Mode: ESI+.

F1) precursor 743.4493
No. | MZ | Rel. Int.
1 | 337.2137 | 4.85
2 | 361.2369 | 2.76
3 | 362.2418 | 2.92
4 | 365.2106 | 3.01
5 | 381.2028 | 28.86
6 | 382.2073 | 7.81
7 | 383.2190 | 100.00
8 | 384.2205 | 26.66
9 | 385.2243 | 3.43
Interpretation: Unassigned. tR 272 s.

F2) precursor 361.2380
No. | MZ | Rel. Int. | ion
1 | 97.0639 | 6.73 | C6H9O+
2 | 109.0643 | 6.93 | C7H9O+
3 | 121.0633 | 7.21 | 
4 | 133.1001 | 5.60 | C10H13+
5 | 145.1001 | 4.71 | C11H13+
6 | 147.0802 | 5.62 | C10H11O+
7 | 159.1161 | 4.93 | C12H15+
8 | 161.0960 | 4.45 | C11H13O+
9 | 173.1310 | 5.67 | C13H17+ loss of C9H16O4
10 | 267.1730 | 7.74 | C19H23O+ loss of C3H10O3
11 | 269.1888 | 20.08 | C19H25O+ loss of C3H8O3
12 | 295.2039 | 7.51 | C21H27O+ loss of CH6O3
13 | 297.2204 | 8.92 | C21H29O+ loss of CH2O2 + H2O
14 | 325.2128 | 7.33 | C22H29O2+ loss of 2 H2O
15 | 341.2099 | 5.99 | 
16 | 342.2133 | 4.83 | 
17 | 343.2249 | 24.83 | C22H31O3+ loss of H2O
18 | 361.2373 | 100.00 | C22H33O4+ (precursor)
Interpretation: Ion formula C22H33O4+; adduct and structure open. Likely class: Steroids and steroid derivatives. tR 264 s.

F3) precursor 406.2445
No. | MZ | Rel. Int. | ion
1 | 81.0696 | 4.88 | C6H9+
2 | 93.0702 | 6.58 | C7H9+
3 | 107.0854 | 10.98 | C8H11+
4 | 121.1017 | 9.18 | C9H13+
5 | 149.1315 | 100.00 | C11H17+
6 | 150.1357 | 9.87 | 
7 | 167.1487 | 3.92 | 
8 | 190.1685 | 2.65 | 
9 | 207.1765 | 3.61 | 
10 | 267.1941 | 2.12 | 
11 | 269.1729 | 8.91 | C15H25O4+ loss of C4H11NO4
12 | 281.2276 | 2.39 | 
13 | 327.2168 | 2.55 | 
14 | 329.1941 | 44.04 | C17H29O6+ loss of C2H7NO2
15 | 330.1989 | 6.95 | 
16 | 345.2348 | 3.08 | 
17 | 365.2055 | 2.12 | 
Interpretation: Likely formula C19H32O8 ([M+NH4]+, ion C19H36NO8+). Likely class: Carboxylic acids and derivatives. tR 314 s.

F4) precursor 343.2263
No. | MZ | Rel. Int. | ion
1 | 95.0853 | 10.25 | C7H11+
2 | 119.0842 | 32.40 | C9H11+
3 | 133.0976 | 13.81 | 
4 | 145.1014 | 12.02 | C11H13+ loss of C11H18O3
5 | 173.1288 | 22.39 | 
6 | 187.1459 | 17.82 | 
7 | 233.1497 | 11.25 | 
8 | 243.1745 | 10.47 | C17H23O+ loss of C5H8O2
9 | 269.1908 | 16.48 | 
10 | 271.2089 | 9.13 | 
11 | 297.2218 | 100.00 | C21H29O+ loss of CH2O2
12 | 298.2284 | 20.04 | C21H30O+•
13 | 313.2140 | 12.14 | C21H29O2+ loss of CH2O
14 | 315.2302 | 83.40 | C21H31O2+ loss of CO
15 | 316.2311 | 27.39 | 
16 | 325.2148 | 13.48 | C22H29O2+ loss of H2O
17 | 327.2328 | 13.70 | 
18 | 343.2235 | 38.53 | C22H31O3+ (precursor)
Interpretation: Ion formula C22H31O3+; adduct and structure open. tR 272 s.

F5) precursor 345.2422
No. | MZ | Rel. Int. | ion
1 | 97.0646 | 17.75 | C6H9O+
2 | 98.0680 | 1.48 | 
3 | 109.0643 | 16.42 | C7H9O+
4 | 110.0693 | 1.02 | 
5 | 121.1007 | 1.35 | C9H13+
6 | 123.0789 | 2.41 | 
7 | 161.1327 | 1.12 | C12H17+ loss of C10H16O3
8 | 175.1479 | 1.08 | C13H19+ loss of C9H14O3
9 | 177.1261 | 1.43 | C12H17O+ loss of C10H16O2
10 | 187.1479 | 1.02 | C14H19+ loss of C8H14O3
11 | 253.1945 | 2.36 | C19H25+ loss of C3H8O3
12 | 269.1891 | 1.15 | C19H25O+ loss of C3H8O2
13 | 271.2040 | 6.07 | C19H27O+ loss of C3H6O2
14 | 272.2074 | 1.64 | 
15 | 281.2255 | 2.02 | C21H29+ loss of CH2O2 + H2O
16 | 299.2370 | 4.23 | C21H31O+ loss of CH2O2
17 | 327.2319 | 3.07 | C22H31O2+ loss of H2O
18 | 345.2417 | 100.00 | C22H33O3+ (precursor)
Interpretation: Ion formula C22H33O3+; adduct and structure open. Likely class: Steroids and steroid derivatives. tR 316 s.

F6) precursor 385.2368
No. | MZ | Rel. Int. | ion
1 | 121.0643 | 20.36 | C8H9O+
2 | 135.0791 | 16.22 | C9H11O+
3 | 147.0788 | 21.61 | C10H11O+
4 | 161.0958 | 10.69 | C11H13O+
5 | 171.0804 | 14.51 | C12H11O+
6 | 173.0950 | 19.67 | C12H13O+
7 | 213.1283 | 6.76 | 
8 | 225.1260 | 7.82 | C16H17O+ loss of C8H16O3
9 | 321.2204 | 19.92 | C23H29O+ loss of CH2O2 + H2O
10 | 331.2057 | 13.23 | C24H27O+ loss of 3 H2O
11 | 339.2306 | 9.35 | C23H31O2+ loss of CH2O2
12 | 349.2155 | 39.75 | C24H29O2+ loss of 2 H2O
13 | 350.2185 | 6.16 | 
14 | 367.2262 | 100.00 | C24H31O3+ loss of H2O
15 | 368.2314 | 18.60 | 
16 | 383.1693 | 35.50 | 
17 | 383.2124 | 7.94 | 
18 | 385.2334 | 11.04 | C24H33O4+ (precursor)
Interpretation: Likely formula C24H32O4 ([M+H]+, ion C24H33O4+). tR 275 s.
Structure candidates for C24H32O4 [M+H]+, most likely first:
- CC(CCC(=O)O)C1CCC2C3CCC4=CC(=O)C=CC4(C)C3CC(=O)C12C, p=29%
- CC12C=CC(=O)C=C1CCC1C2CCC2(C)C1C1CCC1C2(O)CCC(=O)O, p=7%
- not listed, p=64%

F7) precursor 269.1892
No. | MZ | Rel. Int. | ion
1 | 81.0684 | 13.64 | 
2 | 107.0843 | 11.08 | C8H11+ loss of C11H14O
3 | 121.0647 | 95.75 | C8H9O+ loss of C11H16
4 | 121.0999 | 7.81 | C9H13+ loss of C10H12O
5 | 122.0670 | 14.92 | 
6 | 135.0789 | 14.92 | C9H11O+ loss of C10H14
7 | 135.1164 | 97.61 | C10H15+ loss of C9H10O
8 | 136.1196 | 18.04 | 
9 | 145.0652 | 7.67 | 
10 | 147.0789 | 8.95 | C10H11O+ loss of C9H14
11 | 147.1164 | 38.35 | C11H15+ loss of C8H10O
12 | 148.1221 | 6.39 | 
13 | 149.1308 | 13.64 | C11H17+ loss of C8H8O
14 | 161.0954 | 8.52 | C11H13O+ loss of C8H12
15 | 161.1317 | 6.82 | C12H17+ loss of C7H8O
16 | 173.0945 | 21.45 | C12H13O+ loss of C7H12
17 | 187.1121 | 6.82 | C13H15O+ loss of C6H10
18 | 269.1891 | 100.00 | C19H25O+ (precursor)
Interpretation: Ion formula C19H25O+; adduct and structure open. Likely class: Steroids and steroid derivatives. tR 299 s.

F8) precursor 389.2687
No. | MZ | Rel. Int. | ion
1 | 133.1001 | 7.78 | C10H13+
2 | 145.0982 | 6.24 | 
3 | 147.1152 | 23.57 | C11H15+
4 | 149.1314 | 9.32 | C11H17+
5 | 189.1660 | 6.16 | 
6 | 295.2084 | 8.17 | 
7 | 307.2382 | 5.86 | 
8 | 325.2542 | 51.61 | 
9 | 326.2542 | 13.56 | 
10 | 335.2350 | 6.93 | C24H31O+ loss of 3 H2O
11 | 353.2452 | 18.96 | C24H33O2+ loss of 2 H2O
12 | 355.2662 | 6.85 | 
13 | 369.2440 | 6.32 | 
14 | 371.2580 | 100.00 | C24H35O3+ loss of H2O
15 | 372.2621 | 23.88 | 
16 | 373.2779 | 6.47 | 
17 | 387.2044 | 13.71 | 
18 | 389.2682 | 24.04 | C24H37O4+ (precursor)
Interpretation: Ion formula C24H37O4+; adduct and structure open. Likely class: Steroids and steroid derivatives. May be an in-source fragment. tR 307 s.

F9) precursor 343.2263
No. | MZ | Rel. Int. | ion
1 | 119.0855 | 33.25 | C9H11+
2 | 133.0997 | 18.86 | C10H13+
3 | 145.1013 | 18.32 | C11H13+ loss of C11H18O3
4 | 171.1176 | 24.83 | 
5 | 173.1322 | 24.96 | C13H17+ loss of C9H14O3
6 | 187.1477 | 25.10 | C14H19+ loss of C8H12O3
7 | 229.1591 | 17.10 | C16H21O+ loss of C6H10O2
8 | 255.1711 | 21.70 | 
9 | 269.1827 | 17.10 | 
10 | 277.1902 | 15.87 | 
11 | 295.2045 | 41.26 | C21H27O+ loss of CH4O2
12 | 296.2119 | 23.61 | C21H28O+•
13 | 297.2216 | 62.01 | C21H29O+ loss of CH2O2
14 | 313.2152 | 60.79 | C21H29O2+ loss of CH2O
15 | 314.2183 | 35.42 | 
16 | 315.2310 | 100.00 | C21H31O2+ loss of CO
17 | 316.2317 | 18.04 | 
18 | 343.2260 | 34.20 | C22H31O3+ (precursor)
Interpretation: Ion formula C22H31O3+; adduct and structure open. tR 271 s.

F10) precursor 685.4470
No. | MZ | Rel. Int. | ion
1 | 121.0642 | 18.60 | C8H9O+
2 | 135.0797 | 2.22 | 
3 | 135.1162 | 7.68 | C10H15+
4 | 147.0808 | 2.11 | 
5 | 161.0965 | 3.17 | 
6 | 163.1477 | 4.43 | C12H19+
7 | 173.0960 | 3.14 | 
8 | 267.1738 | 2.80 | 
9 | 269.1897 | 17.54 | C19H25O+
10 | 270.1930 | 3.03 | 
11 | 297.2205 | 11.16 | C21H29O+
12 | 298.2245 | 2.40 | 
13 | 307.2071 | 3.65 | 
14 | 325.2157 | 13.02 | C22H29O2+
15 | 326.2183 | 3.56 | 
16 | 343.2267 | 100.00 | C22H31O3+
17 | 344.2299 | 23.17 | 
18 | 345.2324 | 2.66 | 
Interpretation: Ion formula C44H61O6+; adduct and structure open. Likely class: Steroids and steroid derivatives. tR 298 s.

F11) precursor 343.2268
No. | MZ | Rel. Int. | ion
1 | 121.0655 | 14.28 | 
2 | 121.1007 | 20.48 | C9H13+
3 | 135.1145 | 18.38 | 
4 | 145.0997 | 21.22 | C11H13+ loss of C11H18O3
5 | 161.1326 | 14.71 | C12H17+ loss of C10H14O3
6 | 240.2302 | 28.25 | 
7 | 251.1778 | 14.39 | C19H23+ loss of C3H8O3
8 | 267.1758 | 19.02 | 
9 | 269.1893 | 94.87 | C19H25O+ loss of C3H6O2
10 | 271.2019 | 21.33 | 
11 | 297.2210 | 82.96 | C21H29O+ loss of CH2O2
12 | 298.2237 | 17.33 | 
13 | 299.2359 | 21.33 | C21H31O+ loss of CO2
14 | 315.2355 | 21.53 | 
15 | 325.2166 | 59.47 | C22H29O2+ loss of H2O
16 | 326.2224 | 18.70 | 
17 | 327.2319 | 25.63 | 
18 | 343.2262 | 100.00 | C22H31O3+ (precursor)
Interpretation: Ion formula C22H31O3+; adduct and structure open. tR 281 s.

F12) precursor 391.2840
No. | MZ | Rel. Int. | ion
1 | 119.0868 | 11.15 | 
2 | 121.0988 | 8.54 | 
3 | 131.0855 | 9.23 | 
4 | 145.1007 | 17.59 | C11H13+
5 | 149.1302 | 7.93 | 
6 | 161.1298 | 7.75 | 
7 | 171.1155 | 7.67 | 
8 | 187.1485 | 8.01 | 
9 | 199.1490 | 15.50 | 
10 | 215.1817 | 9.67 | 
11 | 309.2572 | 70.90 | C23H33+ loss of CH6O4
12 | 337.2480 | 15.25 | 
13 | 355.2620 | 69.53 | C24H35O2+ loss of 2 H2O
14 | 356.2620 | 23.61 | 
15 | 373.2713 | 100.00 | C24H37O3+ loss of H2O
16 | 374.2815 | 10.97 | 
17 | 389.2674 | 29.44 | 
18 | 391.2820 | 25.51 | C24H39O4+ (precursor)
Interpretation: Level 3: C24H38O4 | [M+H]+ | 12-Ketolithocholic acid or isomer | CC(CCC(=O)O)C1CCC2C3CCC4CC(O)CCC4(C)C3CC(=O)C12C. tR 303 s.

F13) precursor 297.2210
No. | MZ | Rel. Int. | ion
1 | 81.0703 | 9.47 | C6H9+
2 | 95.0885 | 16.93 | 
3 | 107.0870 | 8.94 | 
4 | 108.0914 | 8.26 | 
5 | 109.0997 | 10.67 | C8H13+ loss of C13H16O
6 | 121.0647 | 100.00 | C8H9O+ loss of C13H20
7 | 121.1003 | 18.80 | C9H13+ loss of C12H16O
8 | 135.0800 | 30.00 | C9H11O+ loss of C12H18
9 | 137.1323 | 8.67 | C10H17+ loss of C11H12O
10 | 147.0804 | 13.73 | C10H11O+ loss of C11H18
11 | 159.0789 | 13.87 | C11H11O+ loss of C10H18
12 | 163.1467 | 52.69 | C12H19+ loss of C9H10O
13 | 173.0935 | 36.40 | 
14 | 175.1474 | 8.80 | C13H19+ loss of C8H10O
15 | 187.1104 | 8.80 | C13H15O+ loss of C8H14
16 | 201.1267 | 11.73 | C14H17O+ loss of C7H12
17 | 227.1390 | 8.14 | 
18 | 297.2212 | 61.33 | C21H29O+ (precursor)
Interpretation: Ion formula C21H29O+; adduct and structure open. tR 300 s.
Structure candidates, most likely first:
- CCC1(O)CCC2C3CCC4=CC(=O)C=CC4(C)C3CCC21C as [M+H-H2O]+, p=11%
- CC=C1CCC2C3CCC4=CC(=O)C=CC4(C)C3CCC12C as [M+H]+, p=7%
- 17beta-Hydroxy-7alpha,17-dimethylandrosta-1,4-dien-3-one, CC1CC2=CC(=O)C=CC2(C)C2CCC3(C)C(CCC3(C)O)C12 as [M+H-H2O]+, p=5%
- not listed, p=77%

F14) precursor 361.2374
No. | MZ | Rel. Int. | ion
1 | 97.0644 | 5.91 | C6H9O+
2 | 109.0645 | 8.68 | C7H9O+
3 | 121.0649 | 3.70 | C8H9O+
4 | 145.0994 | 3.09 | 
5 | 157.1023 | 2.98 | 
6 | 173.1309 | 7.15 | C13H17+ loss of C9H16O4
7 | 251.1780 | 4.25 | C19H23+ loss of C3H10O4
8 | 267.1751 | 3.22 | 
9 | 269.1892 | 18.08 | C19H25O+ loss of C3H8O3
10 | 297.2192 | 8.46 | C21H29O+ loss of CH2O2 + H2O
11 | 299.2325 | 3.74 | 
12 | 315.1949 | 3.09 | C20H27O3+ loss of C2H6O
13 | 325.2151 | 11.39 | C22H29O2+ loss of 2 H2O
14 | 326.2238 | 3.11 | C22H30O2+•
15 | 343.2252 | 23.00 | C22H31O3+ loss of H2O
16 | 344.2302 | 4.99 | 
17 | 345.2425 | 4.32 | 
18 | 361.2372 | 100.00 | C22H33O4+ (precursor)
Interpretation: Ion formula C22H33O4+; adduct and structure open. Likely class: Steroids and steroid derivatives. tR 262 s.

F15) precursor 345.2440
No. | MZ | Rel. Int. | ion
1 | 81.0711 | 2.86 | 
2 | 83.0476 | 3.92 | 
3 | 97.0643 | 30.96 | C6H9O+
4 | 98.0664 | 3.78 | 
5 | 109.0639 | 23.03 | C7H9O+
6 | 121.0633 | 4.77 | C8H9O+
7 | 121.1010 | 5.44 | C9H13+
8 | 123.0804 | 7.03 | C8H11O+
9 | 159.1124 | 3.22 | 
10 | 161.1288 | 2.93 | 
11 | 175.1100 | 3.04 | C12H15O+ loss of C10H18O2
12 | 177.1280 | 4.84 | 
13 | 253.1933 | 6.96 | C19H25+ loss of C3H8O3
14 | 269.1877 | 3.71 | C19H25O+ loss of C3H8O2
15 | 271.2055 | 14.42 | C19H27O+ loss of C3H6O2
16 | 299.2368 | 5.87 | C21H31O+ loss of CH2O2
17 | 327.2310 | 6.18 | C22H31O2+ loss of H2O
18 | 345.2422 | 100.00 | C22H33O3+ (precursor)
Interpretation: Ion formula C22H33O3+; adduct and structure open. Likely class: Steroids and steroid derivatives. tR 315 s.

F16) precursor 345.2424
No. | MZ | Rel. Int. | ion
1 | 83.0485 | 1.48 | C5H7O+
2 | 97.0643 | 19.41 | C6H9O+
3 | 98.0669 | 1.33 | 
4 | 109.0643 | 18.48 | C7H9O+
5 | 121.1009 | 1.84 | C9H13+
6 | 123.0805 | 1.97 | C8H11O+
7 | 133.1018 | 1.33 | 
8 | 145.0993 | 1.36 | 
9 | 163.1112 | 1.18 | C11H15O+ loss of C11H18O2
10 | 177.1255 | 1.31 | C12H17O+ loss of C10H16O2
11 | 253.1932 | 2.97 | C19H25+ loss of C3H8O3
12 | 269.1883 | 1.41 | C19H25O+ loss of C3H8O2
13 | 271.2047 | 8.57 | C19H27O+ loss of C3H6O2
14 | 281.2254 | 2.35 | C21H29+ loss of CH2O2 + H2O
15 | 299.2352 | 4.38 | C21H31O+ loss of CH2O2
16 | 309.2186 | 1.48 | C22H29O+ loss of 2 H2O
17 | 327.2309 | 3.53 | C22H31O2+ loss of H2O
18 | 345.2417 | 100.00 | C22H33O3+ (precursor)
Interpretation: Ion formula C22H33O3+; adduct and structure open. tR 315 s.

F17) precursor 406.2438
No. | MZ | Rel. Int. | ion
1 | 79.0542 | 7.69 | C6H7+
2 | 93.0696 | 3.11 | 
3 | 107.0863 | 8.26 | 
4 | 109.1013 | 4.71 | C8H13+
5 | 121.1000 | 8.77 | C9H13+
6 | 135.1160 | 2.99 | 
7 | 149.1322 | 100.00 | C11H17+
8 | 150.1335 | 9.47 | 
9 | 209.1508 | 9.47 | 
10 | 227.1607 | 3.11 | 
11 | 267.1940 | 6.10 | C16H27O3+ loss of C3H9NO5
12 | 269.1722 | 10.61 | C15H25O4+ loss of C4H11NO4
13 | 327.2151 | 4.32 | C18H31O5+ loss of CH5NO3
14 | 329.1961 | 42.97 | C17H29O6+ loss of C2H7NO2
15 | 330.1988 | 9.16 | 
16 | 345.2429 | 25.68 | 
17 | 349.2040 | 2.86 | 
18 | 367.2247 | 10.36 | 
Interpretation: Likely formula C19H32O8 ([M+NH4]+, ion C19H36NO8+). Likely class: Carboxylic acids and derivatives. tR 315 s.

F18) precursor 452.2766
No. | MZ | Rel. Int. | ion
1 | 133.1061 | 5.19 | 
2 | 155.0079 | 7.34 | 
3 | 161.1297 | 6.33 | 
4 | 185.0209 | 4.94 | C4H10O6P+
5 | 249.1722 | 6.08 | 
6 | 280.2589 | 10.76 | 
7 | 282.2747 | 12.02 | 
8 | 311.2587 | 100.00 | C19H35O3+ loss of C2H8NO4P
9 | 312.2622 | 18.48 | 
10 | 313.2567 | 8.10 | 
11 | 371.1594 | 8.48 | 
12 | 387.1462 | 5.19 | 
13 | 421.6719 | 5.44 | 
14 | 428.1816 | 11.52 | 
15 | 434.2612 | 22.28 | 
16 | 444.1512 | 5.32 | 
17 | 445.1573 | 9.11 | 
18 | 452.2782 | 48.49 | C21H43NO7P+ (precursor)
Interpretation: Level 3: LPE 16:1 | C21H42NO7P | [M+H]+. tR 325 s.

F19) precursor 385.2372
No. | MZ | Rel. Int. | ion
1 | 121.0637 | 41.11 | C8H9O+
2 | 133.1008 | 9.52 | C10H13+
3 | 135.0795 | 44.85 | C9H11O+
4 | 147.0808 | 26.12 | C10H11O+
5 | 159.0826 | 13.57 | 
6 | 159.1165 | 12.70 | C12H15+
7 | 171.0807 | 21.03 | C12H11O+
8 | 173.0956 | 34.38 | C12H13O+
9 | 197.0946 | 15.55 | C14H13O+ loss of C10H20O3
10 | 199.1086 | 9.76 | 
11 | 225.1273 | 16.50 | C16H17O+ loss of C8H16O3
12 | 321.2218 | 27.47 | C23H29O+ loss of CH2O2 + H2O
13 | 331.2008 | 9.68 | 
14 | 339.2267 | 11.90 | 
15 | 349.2134 | 30.96 | C24H29O2+ loss of 2 H2O
16 | 367.2268 | 100.00 | C24H31O3+ loss of H2O
17 | 368.2284 | 19.92 | 
18 | 383.2195 | 55.32 | 
Interpretation: Ion formula C24H33O4+; adduct and structure open. tR 274 s.

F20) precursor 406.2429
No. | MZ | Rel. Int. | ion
1 | 93.0685 | 8.45 | C7H9+
2 | 107.0844 | 9.67 | C8H11+
3 | 108.0879 | 3.82 | 
4 | 109.1001 | 2.49 | 
5 | 121.1001 | 4.28 | C9H13+
6 | 149.1319 | 100.00 | C11H17+
7 | 150.1336 | 16.97 | 
8 | 165.0869 | 2.78 | 
9 | 167.1428 | 2.95 | 
10 | 189.1711 | 2.89 | 
11 | 227.1655 | 2.95 | 
12 | 267.1895 | 4.69 | 
13 | 269.1760 | 8.80 | 
14 | 270.1831 | 4.46 | C18H24NO+ loss of CH12O7
15 | 305.0779 | 2.95 | 
16 | 329.1958 | 50.24 | C17H29O6+ loss of C2H7NO2
17 | 330.2015 | 7.47 | 
18 | 331.1989 | 2.66 | 
Interpretation: Likely formula C19H32O8 ([M+NH4]+, ion C19H36NO8+). Likely class: Carboxylic acids and derivatives. tR 314 s.

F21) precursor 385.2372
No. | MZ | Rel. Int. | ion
1 | 121.0640 | 24.73 | C8H9O+
2 | 135.0803 | 14.05 | C9H11O+
3 | 147.0797 | 19.27 | C10H11O+
4 | 159.0787 | 11.40 | 
5 | 171.0796 | 8.31 | C12H11O+
6 | 173.0963 | 14.83 | C12H13O+
7 | 199.1119 | 12.09 | C14H15O+ loss of C10H18O3
8 | 211.1098 | 7.65 | C15H15O+ loss of C9H18O3
9 | 227.1421 | 7.91 | C16H19O+ loss of C8H14O3
10 | 321.2198 | 20.37 | C23H29O+ loss of CH2O2 + H2O
11 | 331.2031 | 14.28 | C24H27O+ loss of 3 H2O
12 | 339.2292 | 7.76 | C23H31O2+ loss of CH2O2
13 | 349.2122 | 27.27 | 
14 | 367.2256 | 100.00 | C24H31O3+ loss of H2O
15 | 368.2291 | 21.07 | 
16 | 383.1653 | 15.95 | 
17 | 383.2166 | 14.69 | 
18 | 385.2368 | 12.12 | C24H33O4+ (precursor)
Interpretation: Ion formula C24H33O4+; adduct and structure open. tR 274 s.

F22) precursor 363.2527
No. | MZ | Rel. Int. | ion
1 | 171.1172 | 11.88 | 
2 | 173.1315 | 10.62 | C13H17+ loss of C9H18O4
3 | 253.1931 | 10.06 | C19H25+ loss of C3H10O4
4 | 281.2252 | 47.07 | C21H29+ loss of CH6O4
5 | 282.2299 | 11.85 | 
6 | 297.2186 | 14.20 | C21H29O+ loss of CH6O3
7 | 299.2362 | 64.01 | C21H31O+ loss of CH2O2 + H2O
8 | 300.2398 | 13.51 | 
9 | 315.2325 | 20.81 | C21H31O2+ loss of CH4O2
10 | 317.2453 | 16.50 | C21H33O2+ loss of CH2O2
11 | 327.2315 | 38.48 | C22H31O2+ loss of 2 H2O
12 | 328.2374 | 9.67 | 
13 | 343.2271 | 30.27 | 
14 | 344.2267 | 11.82 | 
15 | 345.2419 | 100.00 | C22H33O3+ loss of H2O
16 | 346.2441 | 28.44 | 
17 | 361.2351 | 17.64 | 
18 | 363.2524 | 37.35 | C22H35O4+ (precursor)
Interpretation: Ion formula C22H35O4+; adduct and structure open. tR 278 s.

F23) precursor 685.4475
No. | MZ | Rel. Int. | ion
1 | 121.0643 | 35.91 | C8H9O+
2 | 122.0689 | 4.28 | 
3 | 135.0794 | 3.87 | 
4 | 135.1160 | 18.91 | C10H15+
5 | 147.0792 | 5.73 | C10H11O+
6 | 161.0955 | 6.07 | C11H13O+
7 | 163.1480 | 4.77 | C12H19+
8 | 173.0970 | 5.62 | 
9 | 267.1744 | 4.00 | 
10 | 269.1890 | 29.54 | C19H25O+
11 | 270.1928 | 4.55 | 
12 | 297.2217 | 14.05 | C21H29O+
13 | 298.2245 | 3.56 | 
14 | 307.2032 | 5.16 | C22H27O+
15 | 325.2155 | 18.88 | C22H29O2+
16 | 326.2197 | 5.70 | 
17 | 343.2264 | 100.00 | C22H31O3+
18 | 344.2304 | 21.88 | 
Interpretation: Ion formula C44H61O6+; adduct and structure open. Likely class: Steroids and steroid derivatives. tR 297 s.

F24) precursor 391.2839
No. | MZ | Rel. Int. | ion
1 | 121.0986 | 9.07 | 
2 | 147.1147 | 9.28 | 
3 | 149.0993 | 10.00 | 
4 | 149.1309 | 16.39 | C11H17+
5 | 159.1189 | 8.45 | 
6 | 199.1474 | 10.93 | C15H19+ loss of C9H20O4
7 | 213.1681 | 11.03 | 
8 | 245.1553 | 9.48 | 
9 | 246.1558 | 10.62 | 
10 | 309.2572 | 63.09 | C23H33+ loss of CH6O4
11 | 337.2502 | 18.87 | C24H33O+ loss of 3 H2O
12 | 353.2447 | 14.03 | 
13 | 355.2631 | 62.35 | C24H35O2+ loss of 2 H2O
14 | 356.2621 | 17.21 | 
15 | 373.2715 | 100.00 | C24H37O3+ loss of H2O
16 | 374.2786 | 18.14 | C24H38O3+•
17 | 389.2655 | 53.61 | 
18 | 391.2878 | 21.96 | 
Interpretation: Ion formula C24H39O4+; adduct and structure open. Likely class: Steroids and steroid derivatives. tR 304 s.

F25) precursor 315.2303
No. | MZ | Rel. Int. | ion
1 | 93.0704 | 15.67 | C7H9+
2 | 95.0850 | 15.49 | C7H11+
3 | 109.1001 | 12.61 | C8H13+
4 | 121.0648 | 100.00 | C8H9O+ loss of C13H22O
5 | 121.1032 | 10.09 | 
6 | 135.1154 | 17.11 | C10H15+ loss of C11H16O2
7 | 136.0787 | 10.09 | 
8 | 137.1317 | 16.21 | C10H17+ loss of C11H14O2
9 | 147.0792 | 18.92 | C10H11O+ loss of C11H20O
10 | 149.1310 | 9.55 | C11H17+ loss of C10H14O2
11 | 163.1472 | 54.39 | C12H19+ loss of C9H12O2
12 | 171.1395 | 9.73 | 
13 | 177.1598 | 11.53 | 
14 | 271.1984 | 13.51 | 
15 | 297.2189 | 41.26 | C21H29O+ loss of H2O
16 | 298.2233 | 16.93 | 
17 | 313.1615 | 8.65 | 
18 | 313.2399 | 8.83 | 
Interpretation: Likely formula C21H30O2 ([M+H]+, ion C21H31O2+). Likely class: Steroids and steroid derivatives. tR 291 s.
Structure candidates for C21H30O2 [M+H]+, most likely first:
- CC(O)C1CCC2C3CCC4=CC(=O)C=CC4(C)C3CCC12C (in silico), p=11%
- CCC1(O)CCC2C3CCC4=CC(=O)C=CC4(C)C3CCC21C, p=6%
- not listed, p=83%

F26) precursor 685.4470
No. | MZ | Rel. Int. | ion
1 | 121.0644 | 18.53 | C8H9O+
2 | 135.0796 | 2.64 | 
3 | 135.1162 | 7.82 | C10H15+
4 | 147.0795 | 2.72 | 
5 | 161.0960 | 3.62 | 
6 | 163.1473 | 4.37 | C12H19+
7 | 173.0957 | 3.57 | 
8 | 267.1730 | 2.55 | 
9 | 269.1894 | 17.02 | C19H25O+
10 | 270.1929 | 3.06 | 
11 | 297.2207 | 10.50 | C21H29O+
12 | 298.2245 | 2.13 | 
13 | 307.2051 | 4.30 | C22H27O+
14 | 325.2160 | 13.88 | C22H29O2+
15 | 326.2190 | 2.87 | 
16 | 343.2263 | 100.00 | C22H31O3+
17 | 344.2293 | 24.34 | 
18 | 345.2313 | 2.95 | 
Interpretation: Ion formula C44H61O6+; adduct and structure open. tR 299 s.

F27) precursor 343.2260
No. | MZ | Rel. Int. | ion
1 | 105.0696 | 7.93 | C8H9+
2 | 119.0859 | 21.07 | C9H11+
3 | 133.1001 | 17.55 | C10H13+
4 | 147.1171 | 10.74 | C11H15+ loss of C11H16O3
5 | 159.1159 | 8.01 | C12H15+ loss of C10H16O3
6 | 173.1318 | 23.88 | C13H17+ loss of C9H14O3
7 | 183.1187 | 8.97 | 
8 | 185.1288 | 11.22 | 
9 | 187.1478 | 24.84 | C14H19+ loss of C8H12O3
10 | 257.1886 | 8.65 | C18H25O+ loss of C4H6O2
11 | 269.1856 | 12.82 | 
12 | 295.2039 | 21.56 | C21H27O+ loss of CH4O2
13 | 297.2216 | 78.52 | C21H29O+ loss of CH2O2
14 | 298.2245 | 10.98 | 
15 | 313.2185 | 18.84 | 
16 | 315.2303 | 100.00 | C21H31O2+ loss of CO
17 | 316.2307 | 16.10 | 
18 | 343.2248 | 42.87 | C22H31O3+ (precursor)
Interpretation: Ion formula C22H31O3+; adduct and structure open. tR 272 s.

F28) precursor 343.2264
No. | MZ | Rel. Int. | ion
1 | 145.1009 | 21.35 | C11H13+ loss of C11H18O3
2 | 159.1152 | 21.51 | C12H15+ loss of C10H16O3
3 | 173.0955 | 12.85 | C12H13O+ loss of C10H18O2
4 | 173.1321 | 15.16 | C13H17+ loss of C9H14O3
5 | 185.1325 | 19.29 | C14H17+ loss of C8H14O3
6 | 199.1484 | 13.10 | C15H19+ loss of C7H12O3
7 | 240.2299 | 16.50 | 
8 | 269.1886 | 87.40 | C19H25O+ loss of C3H6O2
9 | 270.1923 | 18.73 | 
10 | 271.2057 | 19.45 | C19H27O+ loss of C3H4O2
11 | 279.2076 | 16.75 | 
12 | 297.2213 | 71.29 | C21H29O+ loss of CH2O2
13 | 298.2260 | 14.92 | 
14 | 299.2366 | 13.33 | C21H31O+ loss of CO2
15 | 315.2282 | 25.63 | 
16 | 325.2142 | 30.00 | C22H29O2+ loss of H2O
17 | 327.2325 | 34.13 | 
18 | 343.2272 | 100.00 | C22H31O3+ (precursor)
Interpretation: Ion formula C22H31O3+; adduct and structure open. tR 280 s.

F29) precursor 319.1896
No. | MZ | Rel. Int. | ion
1 | 137.0945 | 8.87 | C9H13O+ loss of C10H14O3
2 | 149.0950 | 17.97 | C10H13O+ loss of C9H14O3
3 | 165.0895 | 100.00 | C10H13O2+ loss of C9H14O2
4 | 166.0961 | 14.17 | 
5 | 174.0664 | 8.64 | 
6 | 177.0892 | 27.20 | C11H13O2+ loss of C8H14O2
7 | 187.1109 | 15.55 | C13H15O+ loss of C6H12O3
8 | 189.0904 | 15.67 | C12H13O2+ loss of C7H14O2
9 | 202.1003 | 9.33 | 
10 | 203.1060 | 45.29 | C13H15O2+ loss of C6H12O2
11 | 204.1098 | 8.98 | 
12 | 205.1187 | 15.09 | 
13 | 255.1747 | 10.49 | C18H23O+ loss of CH2O2 + H2O
14 | 283.1661 | 24.19 | 
15 | 284.1739 | 9.68 | 
16 | 301.1816 | 61.28 | 
17 | 302.1836 | 9.10 | 
18 | 319.1894 | 42.16 | C19H27O4+ (precursor)
Interpretation: Likely formula C19H26O4 ([M+H]+, ion C19H27O4+). tR 278 s.

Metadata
Source: Homo sapiens
Instrument: maXis impact HD
Preparation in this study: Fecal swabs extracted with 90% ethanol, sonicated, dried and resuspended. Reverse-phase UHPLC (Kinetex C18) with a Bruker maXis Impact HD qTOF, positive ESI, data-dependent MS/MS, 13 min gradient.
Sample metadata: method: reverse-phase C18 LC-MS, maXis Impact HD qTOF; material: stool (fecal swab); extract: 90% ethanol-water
Project: American Gut Phase 1 - Metabolomics
